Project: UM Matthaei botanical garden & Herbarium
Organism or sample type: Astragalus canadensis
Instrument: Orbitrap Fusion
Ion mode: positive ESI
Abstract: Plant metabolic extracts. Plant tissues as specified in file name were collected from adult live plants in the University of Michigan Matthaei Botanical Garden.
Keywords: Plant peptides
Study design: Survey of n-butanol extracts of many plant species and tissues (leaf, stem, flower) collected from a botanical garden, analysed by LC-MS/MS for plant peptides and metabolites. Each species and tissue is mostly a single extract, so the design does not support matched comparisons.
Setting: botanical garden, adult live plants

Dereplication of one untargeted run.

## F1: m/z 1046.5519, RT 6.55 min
{109.1015, 0.288} (C8H13+), {115.0392, 0.289} (C5H7O3+), {127.1118, 0.263} (C8H15O+), {185.1324, 0.144} (C14H17+), {201.0393, 0.279} (C8H9O6+), {219.0497, 0.276} (C8H11O7+), {403.3350, 0.183} (C30H43+), {421.3461, 1.000} (C30H45O+), {439.3569, 0.548} (C30H47O2+), {583.3997, 0.330} (C36H55O6+)
Interpretation: Likely formula C51H80O21 ([M+NH4]+, ion C51H84NO21+). Likely class: Steroids and steroid derivatives.

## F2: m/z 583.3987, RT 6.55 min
{95.0859, 0.174} (C7H11+), {109.1015, 0.318} (C8H13+), {127.1119, 0.495} (C8H15O+), {173.1324, 0.319} (C13H17+), {185.1324, 0.378} (C14H17+), {187.1481, 0.279} (C14H19+), {201.1640, 0.193} (C15H21+), {403.3346, 0.204}, {421.3463, 0.966} (C30H45O+ (loss of C6H10O5)), {583.3992, 1.000} (precursor)
Interpretation: Composition C36H55O6+; not identified further.

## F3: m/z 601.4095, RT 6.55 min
{95.0859, 0.168} (C7H11+), {109.1014, 0.388} (C8H13+), {127.1118, 0.606} (C8H15O+), {173.1325, 0.208} (C13H17+), {185.1324, 0.200} (C14H17+), {187.1481, 0.247} (C14H19+), {201.1637, 0.182} (C15H21+), {421.3463, 1.000} (C30H45O+ (loss of C6H12O6)), {439.3569, 0.489} (C30H47O2+ (loss of C6H10O5)), {583.3992, 0.256} (C36H55O6+ (loss of H2O))
Interpretation: Composition C36H57O7+; not identified further.

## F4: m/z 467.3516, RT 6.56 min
{95.0859, 0.274} (C7H11+), {109.1015, 0.543} (C8H13+), {147.1167, 0.250} (C11H15+), {173.1324, 0.255} (C13H17+), {185.1323, 0.339} (C14H17+), {187.1481, 0.260} (C14H19+), {403.3355, 0.308} (C30H43+ (loss of CH2O2 + H2O)), {421.3466, 0.496} (C30H45O+ (loss of CH2O2)), {449.3414, 0.399} (C31H45O2+ (loss of H2O)), {467.3519, 1.000} (precursor)
Interpretation: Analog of Dehydroeburicoic acid (C=C(CCC(C(=O)O)C1CCC2(C)C3=CCC4C(C)(CCC(O)C4(C)C)C3=CCC12C)C(C)C); mass difference -2.0157, -H2. So [M+H]+ of C31H46O3. Reads as two fewer hydrogens (one more ring or double bond). The formula is firmer than the structure.

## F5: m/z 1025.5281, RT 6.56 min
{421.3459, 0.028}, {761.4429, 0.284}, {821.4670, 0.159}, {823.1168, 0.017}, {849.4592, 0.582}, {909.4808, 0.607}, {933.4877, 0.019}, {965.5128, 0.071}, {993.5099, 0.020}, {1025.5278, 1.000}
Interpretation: Unassigned.

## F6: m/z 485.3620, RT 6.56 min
{95.0859, 0.344} (C7H11+), {109.1014, 1.000} (C8H13+), {121.1013, 0.229} (C9H13+), {123.1170, 0.496}, {127.1118, 0.463}, {185.1324, 0.241} (C14H17+), {421.3462, 0.649} (C30H45O+ (loss of CH2O2 + H2O)), {439.3573, 0.309} (C30H47O2+ (loss of CH2O2)), {467.3518, 0.636} (C31H47O3+ (loss of H2O)), {485.3629, 0.533} (precursor)
Interpretation: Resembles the [M+H-H2O]+ spectrum of Asiatic Acid (CC1CCC2(C(=O)O)CCC3(C)C(=CCC4C5(C)CC(O)C(O)C(C)(CO)C5CCC43C)C2C1C, m/z 471.3469); the precursor differs by +CH2. That gives C31H49O4+. The scaffold is a hypothesis.

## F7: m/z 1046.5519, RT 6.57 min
{109.1014, 0.297} (C8H13+), {115.0392, 0.199} (C5H7O3+), {127.1118, 0.231} (C8H15O+), {201.0393, 0.155} (C8H9O6+), {219.0497, 0.143} (C8H11O7+), {403.3356, 0.224} (C30H43+), {421.3461, 1.000} (C30H45O+), {439.3567, 0.577} (C30H47O2+), {565.3880, 0.151}, {583.3989, 0.135} (C36H55O6+)
Interpretation: Likely formula C51H80O21 ([M+NH4]+, ion C51H84NO21+). Likely class: Steroids and steroid derivatives.

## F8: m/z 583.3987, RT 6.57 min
{109.1015, 0.476} (C8H13+), {127.1118, 0.578} (C8H15O+), {145.0495, 0.270} (C6H9O4+), {185.1325, 0.396} (C14H17+), {187.1481, 0.404} (C14H19+), {201.1637, 0.381} (C15H21+), {403.3360, 0.265} (C30H43+ (loss of C6H12O6)), {421.3462, 0.955} (C30H45O+ (loss of C6H10O5)), {565.3881, 0.300} (C36H53O5+ (loss of H2O)), {583.3993, 1.000} (precursor)
Interpretation: Composition C36H55O6+; not identified further.

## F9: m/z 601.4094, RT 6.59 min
{95.0860, 0.191} (C7H11+), {109.1014, 0.463} (C8H13+), {127.1119, 0.628} (C8H15O+), {185.1326, 0.245} (C14H17+), {187.1482, 0.244} (C14H19+), {201.1635, 0.194} (C15H21+), {421.3463, 1.000} (C30H45O+ (loss of C6H12O6)), {439.3569, 0.502} (C30H47O2+ (loss of C6H10O5)), {583.3992, 0.307} (C36H55O6+ (loss of H2O)), {601.4103, 0.192} (precursor)
Interpretation: Composition C36H57O7+; not identified further.

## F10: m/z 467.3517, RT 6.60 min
{95.0860, 0.286} (C7H11+), {109.1015, 0.470} (C8H13+), {123.1170, 0.212}, {161.1325, 0.190} (C12H17+), {173.1326, 0.271} (C13H17+), {185.1324, 0.292} (C14H17+), {403.3363, 0.244} (C30H43+ (loss of CH2O2 + H2O)), {421.3462, 0.475} (C30H45O+ (loss of CH2O2)), {449.3414, 0.386} (C31H45O2+ (loss of H2O)), {467.3520, 1.000} (precursor)
Interpretation: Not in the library, but it fragments like Dehydroeburicoic acid (C=C(CCC(C(=O)O)C1CCC2(C)C3=CCC4C(C)(CCC(O)C4(C)C)C3=CCC12C)C(C)C) offset by -2.0157 = -H2. That gives C31H46O3 ([M+H]+). The formula is firmer than the structure. Possibly an in-source product of F6.

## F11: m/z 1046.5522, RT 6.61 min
{109.1014, 0.320} (C8H13+), {115.0392, 0.176} (C5H7O3+), {127.1118, 0.255} (C8H15O+), {201.0394, 0.157} (C8H9O6+), {403.3356, 0.231} (C30H43+), {421.3462, 1.000} (C30H45O+), {439.3571, 0.573} (C30H47O2+), {467.3523, 0.185} (C31H47O3+), {485.3624, 0.140} (C31H49O4+), {583.3993, 0.217} (C36H55O6+)
Interpretation: Likely formula C51H80O21 ([M+NH4]+, ion C51H84NO21+). Likely class: Steroids and steroid derivatives.

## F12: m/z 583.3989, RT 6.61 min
{95.0859, 0.189} (C7H11+), {109.1014, 0.437} (C8H13+), {127.1118, 0.517} (C8H15O+), {173.1326, 0.230} (C13H17+), {185.1322, 0.327} (C14H17+), {187.1479, 0.288} (C14H19+), {199.1480, 0.187} (C15H19+), {201.1639, 0.207} (C15H21+), {421.3462, 0.900} (C30H45O+ (loss of C6H10O5)), {583.3987, 1.000} (precursor)
Interpretation: Composition C36H55O6+; not identified further.

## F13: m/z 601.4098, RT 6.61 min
{95.0859, 0.249} (C7H11+), {109.1015, 0.498} (C8H13+), {123.1170, 0.196}, {127.1118, 0.643} (C8H15O+), {185.1323, 0.234} (C14H17+), {187.1479, 0.233} (C14H19+), {421.3463, 1.000} (C30H45O+ (loss of C6H12O6)), {439.3572, 0.464} (C30H47O2+ (loss of C6H10O5)), {583.3988, 0.328} (C36H55O6+ (loss of H2O)), {601.4114, 0.236} (precursor)
Interpretation: Composition C36H57O7+; not identified further.

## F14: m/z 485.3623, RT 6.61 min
{95.0859, 0.345} (C7H11+), {109.1014, 1.000} (C8H13+), {123.1170, 0.500}, {127.1119, 0.404} (C8H15O+), {161.1323, 0.188} (C12H17+), {185.1326, 0.201} (C14H17+), {421.3464, 0.536} (C30H45O+ (loss of CH2O2 + H2O)), {439.3568, 0.328} (C30H47O2+ (loss of CH2O2)), {467.3520, 0.432} (C31H47O3+ (loss of H2O)), {485.3630, 0.438} (precursor)
Interpretation: Composition C31H49O4+; not identified further. Likely class: Prenol lipids.

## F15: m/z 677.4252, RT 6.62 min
{95.0860, 0.208} (C7H11+), {109.1015, 1.000} (C8H13+), {123.1171, 0.268}, {161.1324, 0.147} (C12H17+), {185.1326, 0.161} (C14H17+), {217.1949, 0.193} (C16H25+), {403.3358, 0.307} (C30H43+), {421.3463, 0.497} (C30H45O+), {439.3574, 0.183} (C30H47O2+), {449.3412, 0.218} (C31H45O2+)
Interpretation: Composition C38H61O10+; not identified further.

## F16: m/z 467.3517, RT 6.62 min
{95.0860, 0.265} (C7H11+), {109.1014, 0.548} (C8H13+), {161.1324, 0.187} (C12H17+), {173.1324, 0.320} (C13H17+), {185.1325, 0.283} (C14H17+), {187.1480, 0.184} (C14H19+), {403.3355, 0.242} (C30H43+ (loss of CH2O2 + H2O)), {421.3463, 0.503} (C30H45O+ (loss of CH2O2)), {449.3411, 0.357} (C31H45O2+ (loss of H2O)), {467.3519, 1.000} (precursor)
Interpretation: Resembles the [M+H]+ spectrum of Dehydroeburicoic acid (C=C(CCC(C(=O)O)C1CCC2(C)C3=CCC4C(C)(CCC(O)C4(C)C)C3=CCC12C)C(C)C, m/z 469.3676); the precursor differs by -H2. Formula C31H46O3, [M+H]+. The link is tentative. Possibly an in-source product of F11.

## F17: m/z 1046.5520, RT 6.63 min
{109.1015, 0.321} (C8H13+), {123.1169, 0.123}, {127.1119, 0.240} (C8H15O+), {403.3360, 0.241} (C30H43+), {421.3463, 1.000} (C30H45O+), {439.3570, 0.649} (C30H47O2+), {467.3519, 0.207} (C31H47O3+), {485.3625, 0.187} (C31H49O4+), {565.3891, 0.132}, {583.3990, 0.152} (C36H55O6+)
Interpretation: Likely formula C51H80O21 ([M+NH4]+, ion C51H84NO21+). Likely class: Steroids and steroid derivatives.

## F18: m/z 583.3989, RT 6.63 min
{95.0859, 0.216} (C7H11+), {109.1015, 0.483} (C8H13+), {127.1119, 0.509} (C8H15O+), {173.1325, 0.241} (C13H17+), {185.1324, 0.331} (C14H17+), {187.1481, 0.282} (C14H19+), {403.3359, 0.245} (C30H43+ (loss of C6H12O6)), {421.3465, 0.891} (C30H45O+ (loss of C6H10O5)), {565.3874, 0.238} (C36H53O5+ (loss of H2O)), {583.3992, 1.000} (precursor)
Interpretation: Composition C36H55O6+; not identified further.

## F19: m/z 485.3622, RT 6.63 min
{95.0860, 0.364} (C7H11+), {109.1015, 1.000} (C8H13+), {121.1014, 0.228} (C9H13+), {123.1170, 0.464}, {127.1119, 0.406}, {185.1323, 0.210} (C14H17+), {421.3466, 0.538} (C30H45O+ (loss of CH2O2 + H2O)), {439.3578, 0.313} (C30H47O2+ (loss of CH2O2)), {467.3519, 0.454} (C31H47O3+ (loss of H2O)), {485.3628, 0.409} (precursor)
Interpretation: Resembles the [M+H-H2O]+ spectrum of Asiatic Acid (CC1CCC2(C(=O)O)CCC3(C)C(=CCC4C5(C)CC(O)C(O)C(C)(CO)C5CCC43C)C2C1C, m/z 471.3469); the precursor differs by +CH2. Ion formula C31H49O4+. Treat the relationship as a lead only. Possibly an in-source product of F17.

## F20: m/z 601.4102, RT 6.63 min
{95.0860, 0.230} (C7H11+), {109.1015, 0.561} (C8H13+), {127.1119, 0.666} (C8H15O+), {173.1323, 0.192} (C13H17+), {185.1324, 0.220} (C14H17+), {187.1480, 0.255} (C14H19+), {421.3464, 1.000} (C30H45O+ (loss of C6H12O6)), {439.3571, 0.472} (C30H47O2+ (loss of C6H10O5)), {583.3997, 0.277} (C36H55O6+ (loss of H2O)), {601.4092, 0.193} (precursor)
Interpretation: Composition C36H57O7+; not identified further.
